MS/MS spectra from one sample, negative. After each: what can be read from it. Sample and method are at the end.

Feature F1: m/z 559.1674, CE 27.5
59.0138 5 C2H3O2-
99.0088 5 C4H3O3-
146.0374 24 C9H6O2-•
161.0607 19 C10H9O2-
164.0479 21 C9H8O3-•
179.0714 100 C10H11O3-
473.1671 6 C21H29O12- (C3H2O3 lost)
515.1776 55 C23H31O13- (CO2 lost)
Ion formula C24H31O15-; adduct and structure open. Estimated probability 1.00.

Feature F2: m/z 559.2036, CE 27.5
57.0345 100 C3H5O-
59.0139 47 C2H3O2-
71.0138 11 C3H3O2-
73.0293 14 C3H5O2-
99.0451 80 C5H7O2-
101.0244 29 C4H5O3-
125.0243 56 C6H5O3-
143.0341 4
167.1076 83 C10H15O2-
223.1704 24 C14H23O2-
293.2118 5 C18H29O3-
311.2226 21 C18H31O4-
473.2744 12
515.2174 5
515.2867 72
Ion formula probably C25H35O14-. Estimated probability 0.84.

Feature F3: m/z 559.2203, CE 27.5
74.0247 16 C2H4NO2-
86.0246 3 C3H4NO2-
109.0655 4 C7H9O-
116.0505 9 C8H6N-
118.0510 7 C4H8NO3-
122.0975 3 C8H12N-
131.0372 4
132.0455 12 C8H6NO-
142.0660 3 C10H8N-
144.0453 3 C9H6NO-
152.0716 4 C8H10NO2-
157.0773 11 C10H9N2-
158.0608 4 C10H8NO-
159.0924 4 C10H11N2-
166.0873 14 C9H12NO2-
175.0859 13
203.0828 45 C11H11N2O2-
210.0772 4 C10H12NO4-
219.0776 14 C11H11N2O3-
339.1349 3 C19H19N2O4-
541.2075 2
559.2200 100 C30H31N4O7- (precursor)
Ion C30H31N4O7-, likely [M-H]- of C30H32N4O7; structure open. Estimated probability 0.94.

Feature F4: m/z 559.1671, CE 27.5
57.0345 100 C3H5O-
59.0138 59 C2H3O2-
71.0138 24 C3H3O2-
73.0294 10 C3H5O2-
89.0243 9 C3H5O3-
99.0451 100 C5H7O2-
101.0243 38 C4H5O3-
113.0245 17 C5H5O3-
125.0244 59 C6H5O3-
134.0370 7
143.0349 7 C6H7O4-
149.0607 23 C9H9O2-
311.1155 13
353.1246 52 C17H21O8-
371.1352 20 C17H23O9-
413.1458 14 C19H25O10-
515.1789 12 C23H31O13- (CO2 lost)
Ion formula C24H31O15-; adduct and structure open. Estimated probability 1.00.

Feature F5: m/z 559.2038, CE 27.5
57.0345 41 C3H5O-
59.0138 55 C2H3O2-
71.0138 32 C3H3O2-
73.0295 11 C3H5O2-
85.0298 5 C4H5O2-
89.0244 100 C3H5O3-
99.0088 21 C4H3O3-
99.0450 28 C5H7O2-
101.0243 38 C4H5O3-
113.0244 11 C5H5O3-
119.0349 6 C4H7O4-
125.0245 25 C6H5O3-
131.0350 12 C5H7O4-
149.0455 32 C5H9O5-
191.0568 10 C7H11O6-
397.1498 12 C19H25O9-
415.1613 65 C19H27O10-
457.1740 16 C21H29O11-
559.2040 99 C25H35O14- (precursor)
Ion formula C25H35O14-; adduct and structure open. Estimated probability 1.00.

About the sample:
Study organism: Astragalus membranaceus
MS platform: Q Exactive
Title: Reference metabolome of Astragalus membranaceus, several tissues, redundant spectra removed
